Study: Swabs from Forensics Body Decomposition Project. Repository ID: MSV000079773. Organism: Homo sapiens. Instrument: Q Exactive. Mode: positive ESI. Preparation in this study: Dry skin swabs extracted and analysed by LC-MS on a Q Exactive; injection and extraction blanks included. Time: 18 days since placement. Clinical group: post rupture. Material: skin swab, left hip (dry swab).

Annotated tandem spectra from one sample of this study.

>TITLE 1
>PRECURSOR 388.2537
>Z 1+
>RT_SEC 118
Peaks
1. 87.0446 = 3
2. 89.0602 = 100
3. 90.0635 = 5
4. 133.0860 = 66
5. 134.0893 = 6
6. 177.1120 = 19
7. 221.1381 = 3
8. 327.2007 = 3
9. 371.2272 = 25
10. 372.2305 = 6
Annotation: [M+NH4]+ of C16H34O9: Octaethylene glycol, OCCOCCOCCOCCOCCOCCOCCOCCO. (p = 0.90).
Structure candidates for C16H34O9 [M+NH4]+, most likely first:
Octaethylene glycol, OCCOCCOCCOCCOCCOCCOCCOCCO, p=0.90
other, p=0.10
Fragment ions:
371.2272 C16H35O9+ loss of NH3
177.1120 C8H17O4+ (*CCOCCOCCOCCO)
133.0860 C6H13O3+ (*CCOCCOCCO)
89.0602 C4H9O2+ (*CCOCCO)

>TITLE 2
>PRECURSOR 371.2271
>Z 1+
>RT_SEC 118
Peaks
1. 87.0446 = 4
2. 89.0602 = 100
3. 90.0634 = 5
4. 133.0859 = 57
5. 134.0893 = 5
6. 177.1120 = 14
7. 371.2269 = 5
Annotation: Ion formula C16H35O9+; adduct and structure open. Likely class: Organooxygen compounds. (p = 0.99).
Fragment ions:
371.2269 C16H35O9+ (precursor)
177.1120 C8H17O4+
133.0859 C6H13O3+
89.0602 C4H9O2+
87.0446 C4H7O2+

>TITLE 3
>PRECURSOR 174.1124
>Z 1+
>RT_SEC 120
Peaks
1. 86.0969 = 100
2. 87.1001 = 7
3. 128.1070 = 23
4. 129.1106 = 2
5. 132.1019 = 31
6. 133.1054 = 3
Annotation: [M+H]+, C8H15NO3, CC(=O)NC(CC(C)C)C(=O)O, N-acetyl-l-leucine [level 2] Stereochemistry is not determined.
Fragment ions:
132.1019 C6H14NO2+ loss of C2H2O
128.1070 C7H14NO+ loss of CH2O2
86.0969 C5H12N+ loss of C3H4O3

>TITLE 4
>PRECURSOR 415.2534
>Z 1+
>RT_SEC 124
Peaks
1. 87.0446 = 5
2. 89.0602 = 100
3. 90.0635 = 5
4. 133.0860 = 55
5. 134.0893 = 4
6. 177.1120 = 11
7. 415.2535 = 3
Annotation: [M+H]+ of C18H38O10. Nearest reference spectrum Nonaethylene glycol, OCCOCCOCCOCCOCCOCCOCCOCCOCCO; the fit is partial, so an isomer is as likely.
Fragment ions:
415.2535 C18H39O10+ (precursor)
177.1120 C8H17O4+
133.0860 C6H13O3+
89.0602 C4H9O2+
87.0446 C4H7O2+

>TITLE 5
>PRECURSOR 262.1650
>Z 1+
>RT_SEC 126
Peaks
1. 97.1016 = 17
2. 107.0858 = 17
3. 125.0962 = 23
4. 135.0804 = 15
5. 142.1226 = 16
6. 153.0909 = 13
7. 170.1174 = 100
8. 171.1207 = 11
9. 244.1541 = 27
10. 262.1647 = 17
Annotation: Ion C12H24NO5+, likely [M+H]+ of C12H23NO5; structure open. (p = 0.96).
Structure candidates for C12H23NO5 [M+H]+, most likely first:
NC(=O)CCCCCCCC(=O)OCC(O)CO (in silico), p=0.16
other, p=0.84
Fragment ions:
262.1647 C12H24NO5+ (precursor)
244.1541 C12H22NO4+ loss of H2O
170.1174 C9H16NO2+ loss of C3H8O3
153.0909 C9H13O2+
142.1226 C8H16NO+
135.0804 C9H11O+
125.0962 C8H13O+
107.0858 C8H11+
97.1016 C7H13+

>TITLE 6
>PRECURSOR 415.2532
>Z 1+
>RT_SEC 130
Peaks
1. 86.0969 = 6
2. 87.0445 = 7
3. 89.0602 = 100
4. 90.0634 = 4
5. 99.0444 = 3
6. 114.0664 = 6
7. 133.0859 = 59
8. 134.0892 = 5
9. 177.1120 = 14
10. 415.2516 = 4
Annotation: Level 3: C18H38O10 | [M+H]+ | Nonaethylene glycol or isomer | C(COCCOCCOCCOCCO)OCCOCCOCCOCCO.
Fragment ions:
415.2516 C18H39O10+ (precursor)
177.1120 C8H17O4+
133.0859 C6H13O3+
89.0602 C4H9O2+
87.0445 C4H7O2+

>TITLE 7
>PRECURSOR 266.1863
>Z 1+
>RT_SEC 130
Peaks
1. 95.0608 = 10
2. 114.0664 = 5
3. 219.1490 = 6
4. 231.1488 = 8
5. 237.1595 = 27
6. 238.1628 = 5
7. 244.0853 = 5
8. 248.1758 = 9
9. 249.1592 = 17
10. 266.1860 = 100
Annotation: Level 4: C14H23N3O2 | [M+H]+.
Fragment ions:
266.1860 C14H24N3O2+ (precursor)
249.1592 C14H21N2O2+ loss of NH3
248.1758 C14H22N3O+ loss of H2O
237.1595 C13H21N2O2+ loss of CH3N
231.1488 C14H19N2O+ loss of H2O + NH3
219.1490 C13H19N2O+ loss of CH5NO
114.0664 C4H8N3O+
95.0608 C5H7N2+

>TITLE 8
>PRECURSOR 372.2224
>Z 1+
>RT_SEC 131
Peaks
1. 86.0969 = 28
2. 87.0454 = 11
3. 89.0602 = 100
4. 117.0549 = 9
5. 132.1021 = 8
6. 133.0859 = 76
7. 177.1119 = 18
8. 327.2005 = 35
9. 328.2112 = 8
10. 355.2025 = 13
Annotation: Ion formula C15H34NO9+; adduct and structure open. Likely class: Carboxylic acids and derivatives. (p = 0.97).
Fragment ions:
327.2005 C14H31O8+ loss of CH3NO
177.1119 C8H17O4+
133.0859 C6H13O3+
117.0549 C5H9O3+
89.0602 C4H9O2+

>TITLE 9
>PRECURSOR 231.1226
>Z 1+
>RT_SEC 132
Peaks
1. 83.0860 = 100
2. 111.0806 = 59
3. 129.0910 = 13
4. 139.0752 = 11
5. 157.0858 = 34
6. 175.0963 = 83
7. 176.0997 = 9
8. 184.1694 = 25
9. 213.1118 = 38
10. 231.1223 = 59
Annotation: Best ion formula, uncertain: C11H19O5+. (p = 0.88).
Fragment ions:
231.1223 C11H19O5+ (precursor)
213.1118 C11H17O4+ loss of H2O
175.0963 C8H15O4+ loss of C3H4O
157.0858 C8H13O3+ loss of C3H6O2
139.0752 C8H11O2+ loss of C3H8O3
129.0910 C7H13O2+
111.0806 C7H11O+
83.0860 C6H11+

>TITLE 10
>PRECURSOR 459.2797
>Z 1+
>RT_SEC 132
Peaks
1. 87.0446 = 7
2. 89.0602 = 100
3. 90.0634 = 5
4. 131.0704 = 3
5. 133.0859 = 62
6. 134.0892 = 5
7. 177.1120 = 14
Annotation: Level 3: C20H42O11 | [M+H]+ | decaethylene glycol or isomer | OCCOCCOCCOCCOCCOCCOCCOCCOCCOCCO.
Fragment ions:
177.1120 C8H17O4+
133.0859 C6H13O3+
131.0704 C6H11O3+
89.0602 C4H9O2+
87.0446 C4H7O2+

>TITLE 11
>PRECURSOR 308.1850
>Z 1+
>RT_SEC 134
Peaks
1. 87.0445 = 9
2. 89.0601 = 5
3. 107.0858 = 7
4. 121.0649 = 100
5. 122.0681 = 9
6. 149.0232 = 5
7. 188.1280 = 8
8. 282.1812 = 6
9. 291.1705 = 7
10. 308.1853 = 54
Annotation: Ion formula C17H26NO4+; adduct and structure open. (p = 0.99).
Fragment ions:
308.1853 C17H26NO4+ (precursor)
188.1280 C9H18NO3+
149.0232 C8H5O3+
121.0649 C8H9O+
107.0858 C8H11+
87.0445 C4H7O2+

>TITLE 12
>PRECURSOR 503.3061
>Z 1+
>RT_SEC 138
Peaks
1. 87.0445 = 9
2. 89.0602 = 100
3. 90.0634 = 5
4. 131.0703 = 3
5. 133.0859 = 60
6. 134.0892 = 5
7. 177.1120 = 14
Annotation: [M+H]+ of undecaethylene glycol (C22H46O12); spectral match. OCCOCCOCCOCCOCCOCCOCCOCCOCCOCCOCCO No standard was run, so an isomer is possible.
Fragment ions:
177.1120 C8H17O4+ (*CCOCCOCCOCCO)
133.0859 C6H13O3+ (*CCOCCOCCO)
131.0703 C6H11O3+
89.0602 C4H9O2+ (*CCOCCO)
87.0445 C4H7O2+

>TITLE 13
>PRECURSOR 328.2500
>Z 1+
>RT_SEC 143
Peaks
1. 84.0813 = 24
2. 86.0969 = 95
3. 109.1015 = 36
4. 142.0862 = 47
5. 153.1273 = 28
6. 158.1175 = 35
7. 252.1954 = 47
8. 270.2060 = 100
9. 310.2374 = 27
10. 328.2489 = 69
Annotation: Ion formula C18H34NO4+; adduct and structure open. (p = 0.99).
Fragment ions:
328.2489 C18H34NO4+ (precursor)
310.2374 C18H32NO3+ loss of H2O
270.2060 C15H28NO3+ loss of C3H6O
252.1954 C15H26NO2+ loss of C3H8O2
158.1175 C8H16NO2+
153.1273 C10H17O+
142.0862 C7H12NO2+
109.1015 C8H13+
86.0969 C5H12N+
84.0813 C5H10N+

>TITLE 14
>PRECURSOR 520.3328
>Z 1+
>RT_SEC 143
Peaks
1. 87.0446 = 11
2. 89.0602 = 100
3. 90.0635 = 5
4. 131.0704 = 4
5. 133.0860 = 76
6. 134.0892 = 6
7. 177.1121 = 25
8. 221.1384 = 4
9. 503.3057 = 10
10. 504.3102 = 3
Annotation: Neutral formula C22H46O12 ([M+NH4]+); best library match undecaethylene glycol, SMILES OCCOCCOCCOCCOCCOCCOCCOCCOCCOCCOCCO. Isomers are not excluded.
Fragment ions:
503.3057 C22H47O12+ loss of NH3
221.1384 C10H21O5+ (*CCOCCOCCOCCOCCO)
177.1121 C8H17O4+ (*CCOCCOCCOCCO)
133.0860 C6H13O3+ (*CCOCCOCCO)
131.0704 C6H11O3+
89.0602 C4H9O2+ (*CCOCCO)
87.0446 C4H7O2+

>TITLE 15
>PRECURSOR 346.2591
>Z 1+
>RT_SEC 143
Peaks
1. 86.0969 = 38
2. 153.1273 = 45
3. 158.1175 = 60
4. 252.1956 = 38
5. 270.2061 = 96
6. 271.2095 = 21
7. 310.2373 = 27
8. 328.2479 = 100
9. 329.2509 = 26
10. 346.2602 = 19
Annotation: Ion C18H36NO5+, likely [M+H]+ of C18H35NO5; structure open. (p = 0.92).
Structure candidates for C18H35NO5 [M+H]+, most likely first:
CC1CCCC(C)(O)CCCN(C)C(C)C(O)C(C)(O)COC1=O, p=0.06
CC1CNC(C)C(O)C(C)(O)COC(=O)C(C)CCCC(C)(O)C1, p=0.03
CCC1OC(=O)C(C)CCCC(C)(O)CCCNC(C)C(O)C1O, p=0.03
other, p=0.88
Fragment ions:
346.2602 C18H36NO5+ (precursor)
328.2479 C18H34NO4+ loss of H2O
310.2373 C18H32NO3+ loss of 2 H2O
270.2061 C15H28NO3+ loss of C3H8O2
252.1956 C15H26NO2+ loss of C3H10O3
158.1175 C8H16NO2+
153.1273 C10H17O+
86.0969 C5H12N+

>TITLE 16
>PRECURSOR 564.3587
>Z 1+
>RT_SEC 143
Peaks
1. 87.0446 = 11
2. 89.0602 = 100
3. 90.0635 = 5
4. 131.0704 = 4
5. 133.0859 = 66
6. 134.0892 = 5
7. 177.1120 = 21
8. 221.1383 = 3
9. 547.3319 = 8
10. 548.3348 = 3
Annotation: Level 2: dodecaethylene glycol | C24H50O13 | [M+NH4]+ | OCCOCCOCCOCCOCCOCCOCCOCCOCCOCCOCCOCCO A positional isomer or stereoisomer could give the same spectrum.
Fragment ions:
547.3319 C24H51O13+ loss of NH3
221.1383 C10H21O5+ (*CCOCCOCCOCCOCCO)
177.1120 C8H17O4+ (*CCOCCOCCOCCO)
133.0859 C6H13O3+ (*CCOCCOCCO)
131.0704 C6H11O3+
89.0602 C4H9O2+ (*CCOCCO)
87.0446 C4H7O2+

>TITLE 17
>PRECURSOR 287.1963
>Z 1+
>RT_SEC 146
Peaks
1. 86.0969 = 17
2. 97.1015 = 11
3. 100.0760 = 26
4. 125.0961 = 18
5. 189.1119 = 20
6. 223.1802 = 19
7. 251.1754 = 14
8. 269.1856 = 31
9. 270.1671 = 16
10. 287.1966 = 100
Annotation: Ion formula C14H27N2O4+; adduct and structure open. (p = 0.99).
Fragment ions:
287.1966 C14H27N2O4+ (precursor)
269.1856 C14H25N2O3+ loss of H2O
251.1754 C14H23N2O2+ loss of 2 H2O
223.1802 C13H23N2O+ loss of CH2O2 + H2O
189.1119 C9H17O4+ loss of C5H10N2
125.0961 C8H13O+
100.0760 C5H10NO+
97.1015 C7H13+
86.0969 C5H12N+

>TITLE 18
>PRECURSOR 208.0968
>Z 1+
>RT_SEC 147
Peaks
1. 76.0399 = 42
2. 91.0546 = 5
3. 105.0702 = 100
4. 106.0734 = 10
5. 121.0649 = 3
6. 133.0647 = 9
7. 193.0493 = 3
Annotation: Level 2: Phenylpropionylglycine | C11H13NO3 | [M+H]+ | O=C(O)CNC(=O)CCc1ccccc1 Regioisomers cannot be ruled out by MS2.
Fragment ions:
133.0647 C9H9O+ (*C(=O)CCc1ccccc1)
105.0702 C8H9+ (*CCc1ccccc1)
91.0546 C7H7+ benzyl/tropylium
76.0399 C2H6NO2+

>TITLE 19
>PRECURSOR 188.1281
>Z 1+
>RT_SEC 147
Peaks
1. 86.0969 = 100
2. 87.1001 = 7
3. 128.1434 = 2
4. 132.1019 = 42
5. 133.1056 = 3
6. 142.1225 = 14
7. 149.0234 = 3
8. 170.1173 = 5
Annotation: Ion C9H18NO3+, likely [M+H]+ of C9H17NO3; structure open. (p = 0.98).
Structure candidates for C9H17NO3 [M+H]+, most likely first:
4-methyl-2-(propanoylamino)pentanoic acid, CCC(=O)NC(CC(C)C)C(=O)O, p=0.21
other, p=0.79
Fragment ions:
170.1173 C9H16NO2+ loss of H2O
142.1225 C8H16NO+ loss of CH2O2
132.1019 C6H14NO2+ loss of C3H4O
86.0969 C5H12N+

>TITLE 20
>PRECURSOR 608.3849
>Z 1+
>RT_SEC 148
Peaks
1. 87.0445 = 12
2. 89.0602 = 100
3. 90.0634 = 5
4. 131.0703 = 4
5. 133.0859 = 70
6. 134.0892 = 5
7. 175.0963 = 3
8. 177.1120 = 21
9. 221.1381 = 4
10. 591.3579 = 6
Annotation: HO-PEG13-OH, C26H54O14, [M+NH4]+, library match (level 2). SMILES OCCOCCOCCOCCOCCOCCOCCOCCOCCOCCOCCOCCOCCO.
Fragment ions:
221.1381 C10H21O5+ (*CCOCCOCCOCCOCCO)
177.1120 C8H17O4+ (*CCOCCOCCOCCO)
133.0859 C6H13O3+ (*CCOCCOCCO)
89.0602 C4H9O2+ (*CCOCCO)
87.0445 C4H7O2+
